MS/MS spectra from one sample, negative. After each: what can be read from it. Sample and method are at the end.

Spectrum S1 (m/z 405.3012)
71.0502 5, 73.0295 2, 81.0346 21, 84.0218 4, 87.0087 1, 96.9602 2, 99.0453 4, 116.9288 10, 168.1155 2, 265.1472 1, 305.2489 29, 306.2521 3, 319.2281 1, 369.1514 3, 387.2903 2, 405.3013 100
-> Likely formula C25H42O4 ([M-H]-, ion C25H41O4-). Likely class: Prenol lipids. (p = 0.99). CE 27.5.
Annotated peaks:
  405.3013 precursor
  387.2903 C25H39O3- (loss of H2O)
  319.2281 C20H31O3- (loss of C5H10O)
  305.2489 C20H33O2-
  99.0453 C5H7O2-
  87.0087 C3H3O3-
  81.0346 C5H5O-
  73.0295 C3H5O2-
  71.0502 C4H7O-

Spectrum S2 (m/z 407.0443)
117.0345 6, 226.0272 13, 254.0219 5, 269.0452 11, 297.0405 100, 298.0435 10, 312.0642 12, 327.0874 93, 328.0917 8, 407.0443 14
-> Likely formula C18H16O9S ([M-H]-, ion C18H15O9S-). (p = 0.99). CE 27.5.
Annotated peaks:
  407.0443 precursor
  327.0874 C18H15O6- (loss of SO3)
  312.0642 C17H12O6-•
  297.0405 C16H9O6-
  269.0452 C15H9O5-
  117.0345 C8H5O-

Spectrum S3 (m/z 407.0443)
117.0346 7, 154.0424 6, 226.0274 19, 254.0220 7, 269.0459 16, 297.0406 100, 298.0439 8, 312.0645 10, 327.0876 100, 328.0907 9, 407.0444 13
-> Likely formula C18H16O9S ([M-H]-, ion C18H15O9S-). (p = 0.99). CE 27.5.
Annotated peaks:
  407.0444 precursor
  327.0876 C18H15O6- (loss of SO3)
  312.0645 C17H12O6-•
  297.0406 C16H9O6-
  269.0459 C15H9O5-
  117.0346 C8H5O-

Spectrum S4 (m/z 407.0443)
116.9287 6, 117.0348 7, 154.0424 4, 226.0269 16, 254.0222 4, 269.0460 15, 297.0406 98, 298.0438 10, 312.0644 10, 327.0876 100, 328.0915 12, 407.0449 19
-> Likely formula C18H16O9S ([M-H]-, ion C18H15O9S-). (p = 0.99). CE 27.5.
Annotated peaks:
  407.0449 precursor
  327.0876 C18H15O6- (loss of SO3)
  312.0644 C17H12O6-•
  297.0406 C16H9O6-
  269.0460 C15H9O5-
  117.0348 C8H5O-

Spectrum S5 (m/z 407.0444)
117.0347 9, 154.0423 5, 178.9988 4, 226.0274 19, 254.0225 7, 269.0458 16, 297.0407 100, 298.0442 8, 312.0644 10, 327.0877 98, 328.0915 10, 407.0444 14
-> Likely formula C18H16O9S ([M-H]-, ion C18H15O9S-). (p = 0.99). CE 27.5.
Annotated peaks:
  407.0444 precursor
  327.0877 C18H15O6- (loss of SO3)
  312.0644 C17H12O6-•
  297.0407 C16H9O6-
  269.0458 C15H9O5-
  117.0347 C8H5O-

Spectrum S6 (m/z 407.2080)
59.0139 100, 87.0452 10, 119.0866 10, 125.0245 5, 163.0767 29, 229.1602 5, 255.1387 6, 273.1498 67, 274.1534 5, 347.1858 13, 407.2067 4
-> Ion formula C22H31O7-; adduct and structure open. (p = 1.00). CE 27.5.
Annotated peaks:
  407.2067 precursor
  347.1858 C20H27O5- (loss of C2H4O2)
  273.1498 C17H21O3-
  255.1387 C17H19O2-
  229.1602 C16H21O-
  163.0767 C10H11O2-
  125.0245 C6H5O3-
  119.0866 C9H11-
  87.0452 C4H7O2-
  59.0139 C2H3O2-

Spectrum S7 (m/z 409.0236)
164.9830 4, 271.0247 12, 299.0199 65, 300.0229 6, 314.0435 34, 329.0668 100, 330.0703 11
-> Likely formula C17H14O10S ([M-H]-, ion C17H13O10S-). (p = 0.98). CE 27.5.
Annotated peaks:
  329.0668 C17H13O7- (loss of SO3)
  314.0435 C16H10O7-•

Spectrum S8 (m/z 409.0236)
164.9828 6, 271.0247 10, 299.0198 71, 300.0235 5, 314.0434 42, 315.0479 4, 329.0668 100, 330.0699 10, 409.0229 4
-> Likely formula C17H14O10S ([M-H]-, ion C17H13O10S-). (p = 0.98). CE 27.5.
Annotated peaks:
  409.0229 precursor
  329.0668 C17H13O7- (loss of SO3)
  314.0434 C16H10O7-•

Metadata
Study organism: Scutellaria barbata
Instrument: Q Exactive
Title: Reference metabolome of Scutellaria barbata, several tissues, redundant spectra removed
